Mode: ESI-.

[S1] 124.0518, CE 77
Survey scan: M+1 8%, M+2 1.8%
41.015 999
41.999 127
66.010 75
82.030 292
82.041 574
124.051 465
The ion is C5H6N3O-. RT 4 s.
Peak assignments: 41.999 = CNO- loss of C4H6N2 | 82.030 = C4H4NO- loss of CH2N2 | 82.041 = C3H4N3- loss of C2H2O | 124.051 = C5H6N3O- precursor

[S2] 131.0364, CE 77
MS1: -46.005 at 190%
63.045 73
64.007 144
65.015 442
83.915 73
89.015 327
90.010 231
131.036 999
The ion is C6H3N4-. Likely class: Organonitrogen compounds. RT 5 s.
Peak assignments: 64.007 = C3N2-• | 65.015 = C3HN2- loss of C3H2N2 | 90.010 = C4N3- loss of C2H3N | 131.036 = C6H3N4- precursor

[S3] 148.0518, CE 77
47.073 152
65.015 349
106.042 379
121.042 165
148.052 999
Likely formula C7H7N3O ([M-H]-, ion C7H6N3O-). RT 5 s.
Ranked candidates for C7H7N3O [M-H]-: 5-methyl-3H-[1,2,4]triazolo[1,5-a]pyridin-7-one, Cc1cc(=O)cc2nc[nH]n12, p=14% | 5,8-dihydro-3H-pyrido[2,3-d]pyrimidin-4-one, O=c1[nH]cnc2c1CC=CN2, p=6% | 1-imidazo[1,2-b]pyrazol-5-ylethanone, CC(=O)n1ccc2nccn21, p=6% | 5-methyl-1H-pyrazolo[1,5-a]pyrimidin-7-one, Cc1cc(=O)n2[nH]ccc2n1, p=5% | something else, p=69%
Peak assignments: 65.015 = C3HN2- loss of C4H5NO | 106.042 = C5H4N3- loss of C2H2O | 121.042 = C6H5N2O- loss of HCN | 148.052 = C7H6N3O- precursor

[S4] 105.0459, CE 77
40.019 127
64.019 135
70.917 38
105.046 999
The ion is C6H5N2-. RT 5 s.
Peak assignments: 40.019 = C2H2N- loss of C4H3N | 64.019 = C4H2N- loss of C2H3N | 105.046 = C6H5N2- precursor

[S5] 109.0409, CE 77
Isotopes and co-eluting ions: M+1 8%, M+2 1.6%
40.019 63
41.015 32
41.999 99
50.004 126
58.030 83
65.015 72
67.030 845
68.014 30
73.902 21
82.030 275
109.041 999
Likely formula C5H6N2O ([M-H]-, ion C5H5N2O-). RT 6 s.
Ranked candidates for C5H6N2O [M-H]-: N-[(Z)-2-cyanoethenyl]acetamide, CC(=O)NC=CC#N, p=31% | N-(1-cyanoethenyl)acetamide, C=C(C#N)NC(C)=O, p=8% | something else, p=61%
Peak assignments: 40.019 = C2H2N- loss of C3H3NO | 41.999 = CNO- loss of C4H5N | 50.004 = C3N- loss of C2H5NO | 65.015 = C3HN2- loss of C2H4O | 67.030 = C3H3N2- loss of C2H2O | 82.030 = C4H4NO- loss of HCN | 109.041 = C5H5N2O- precursor

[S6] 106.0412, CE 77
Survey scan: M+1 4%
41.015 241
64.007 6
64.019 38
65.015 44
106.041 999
Likely formula C5H5N3 ([M-H]-, ion C5H4N3-). RT 8 s.
Ranked candidates for C5H5N3 [M-H]-: 5-ethynyl-1H-imidazol-2-amine, C#Cc1cnc(N)[nH]1, p=11% | CC(CC#N)=NC#N (in silico), p=4% | something else, p=85%
Peak assignments: 64.019 = C4H2N- loss of CH2N2 | 65.015 = C3HN2- loss of C2H3N | 106.041 = C5H4N3- precursor

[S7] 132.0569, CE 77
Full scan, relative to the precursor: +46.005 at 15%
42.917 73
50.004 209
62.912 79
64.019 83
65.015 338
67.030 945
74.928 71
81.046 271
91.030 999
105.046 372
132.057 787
The ion is C7H6N3-. RT 8 s.
Peak assignments: 50.004 = C3N- loss of C4H6N2 | 64.019 = C4H2N- loss of C3H4N2 | 65.015 = C3HN2- loss of C4H5N | 67.030 = C3H3N2- loss of C4H3N | 91.030 = C5H3N2- loss of C2H3N | 105.046 = C6H5N2- loss of HCN | 132.057 = C7H6N3- precursor

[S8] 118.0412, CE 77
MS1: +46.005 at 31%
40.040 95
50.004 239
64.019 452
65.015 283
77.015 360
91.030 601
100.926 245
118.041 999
Likely formula C6H5N3 ([M-H]-, ion C6H4N3-). RT 8 s.
Ranked candidates for C6H5N3 [M-H]-: 5H-pyrrolo[2,3-b]pyrazine, c1cnc2[nH]ccc2n1, p=7% | propane-1,1,3-tricarbonitrile, N#CCCC(C#N)C#N, p=5% | Pyrazolopyrimidine, c1cnc2ccnn2c1, p=3% | something else, p=85%
Peak assignments: 50.004 = C3N- loss of C3H4N2 | 64.019 = C4H2N- loss of C2H2N2 | 65.015 = C3HN2- loss of C3H3N | 77.015 = C4HN2- loss of C2H3N | 91.030 = C5H3N2- loss of HCN | 118.041 = C6H4N3- precursor

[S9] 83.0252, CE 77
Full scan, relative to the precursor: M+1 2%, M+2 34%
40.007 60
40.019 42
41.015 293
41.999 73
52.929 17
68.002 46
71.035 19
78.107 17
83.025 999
Likely formula C3H4N2O ([M-H]-, ion C3H3N2O-). RT 10 s.
Ranked candidates for C3H4N2O [M-H]-: N-cyanoacetamide, CC(=O)NC#N, p=25% | something else, p=75%
Peak assignments: 40.019 = C2H2N- loss of HNCO | 41.999 = CNO- loss of C2H3N | 68.002 = C2N2O-• | 83.025 = C3H3N2O- precursor

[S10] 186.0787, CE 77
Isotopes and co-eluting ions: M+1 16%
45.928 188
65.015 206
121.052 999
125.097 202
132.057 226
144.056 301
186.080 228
Likely formula C9H9N5 ([M-H]-, ion C9H8N5-). RT 18 s.
Peak assignments: 65.015 = C3HN2- | 121.052 = C5H5N4- loss of C4H3N | 132.057 = C7H6N3- loss of C2H2N2 | 144.056 = C8H6N3- loss of CH2N2 | 186.080 = C9H8N5- precursor

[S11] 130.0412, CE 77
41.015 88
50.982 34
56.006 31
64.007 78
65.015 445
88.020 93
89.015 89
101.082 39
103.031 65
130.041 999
The ion is C7H4N3-. RT 22 s.
Peak assignments: 64.007 = C3N2-• | 65.015 = C3HN2- loss of C4H3N | 130.041 = C7H4N3- precursor

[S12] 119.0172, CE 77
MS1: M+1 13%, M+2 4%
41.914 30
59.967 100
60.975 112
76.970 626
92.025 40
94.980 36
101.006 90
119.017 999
Best ion formula, uncertain: C4H7O2S-. Likely class: Sulfonyls. RT 29 s.
Peak assignments: 60.975 = CHOS- loss of C3H6O | 76.970 = CHO2S- loss of C3H6 | 101.006 = C4H5OS- loss of H2O | 119.017 = C4H7O2S- precursor

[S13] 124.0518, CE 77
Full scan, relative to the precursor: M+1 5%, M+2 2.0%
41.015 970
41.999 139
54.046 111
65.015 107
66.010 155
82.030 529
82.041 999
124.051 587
The ion is C5H6N3O-. RT 29 s.
Peak assignments: 41.999 = CNO- loss of C4H6N2 | 65.015 = C3HN2- loss of C2H5NO | 82.030 = C4H4NO- loss of CH2N2 | 82.041 = C3H4N3- loss of C2H2O | 124.051 = C5H6N3O- precursor

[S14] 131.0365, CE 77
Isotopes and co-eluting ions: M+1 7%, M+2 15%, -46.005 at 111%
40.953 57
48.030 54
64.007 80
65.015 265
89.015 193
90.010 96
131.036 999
The ion is C6H3N4-. Likely class: Organonitrogen compounds. RT 38 s.
Peak assignments: 64.007 = C3N2-• | 65.015 = C3HN2- loss of C3H2N2 | 90.010 = C4N3- loss of C2H3N | 131.036 = C6H3N4- precursor

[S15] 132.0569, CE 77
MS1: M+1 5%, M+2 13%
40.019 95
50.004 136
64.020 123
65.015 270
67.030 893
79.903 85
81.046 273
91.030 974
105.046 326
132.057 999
The ion is C7H6N3-. RT 39 s.
Peak assignments: 40.019 = C2H2N- loss of C5H4N2 | 50.004 = C3N- loss of C4H6N2 | 64.020 = C4H2N- loss of C3H4N2 | 65.015 = C3HN2- loss of C4H5N | 67.030 = C3H3N2- loss of C4H3N | 91.030 = C5H3N2- loss of C2H3N | 105.046 = C6H5N2- loss of HCN | 132.057 = C7H6N3- precursor

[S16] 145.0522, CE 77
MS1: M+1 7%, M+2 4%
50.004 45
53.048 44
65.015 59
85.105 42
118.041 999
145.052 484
Likely formula C7H6N4 ([M-H]-, ion C7H5N4-). RT 39 s.
Peak assignments: 50.004 = C3N- loss of C4H5N3 | 65.015 = C3HN2- loss of C4H4N2 | 118.041 = C6H4N3- loss of HCN | 145.052 = C7H5N4- precursor

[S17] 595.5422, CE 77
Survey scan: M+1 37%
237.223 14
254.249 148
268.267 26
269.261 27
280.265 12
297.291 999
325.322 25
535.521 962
The ion is C36H71N2O4-. Likely class: Fatty Acyls. RT 40 s.
Peak assignments: 254.249 = C16H32NO- | 297.291 = C18H37N2O- | 535.521 = C34H67N2O2- loss of C2H4O2

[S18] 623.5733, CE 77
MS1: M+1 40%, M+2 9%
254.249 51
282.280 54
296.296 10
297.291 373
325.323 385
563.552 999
The ion is C38H75N2O4-. RT 40 s.
Peak assignments: 254.249 = C16H32NO- | 282.280 = C18H36NO- | 297.291 = C18H37N2O- | 325.323 = C20H41N2O- | 563.552 = C36H71N2O2- loss of C2H4O2

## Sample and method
Source: Escherichia coli
Acquired on: Thermo Orbitrap Exploris 240
Sample: treatment: untreated growth control; strain: clinical isolate; time: 4 h; material: bacterial cell pellet
Project: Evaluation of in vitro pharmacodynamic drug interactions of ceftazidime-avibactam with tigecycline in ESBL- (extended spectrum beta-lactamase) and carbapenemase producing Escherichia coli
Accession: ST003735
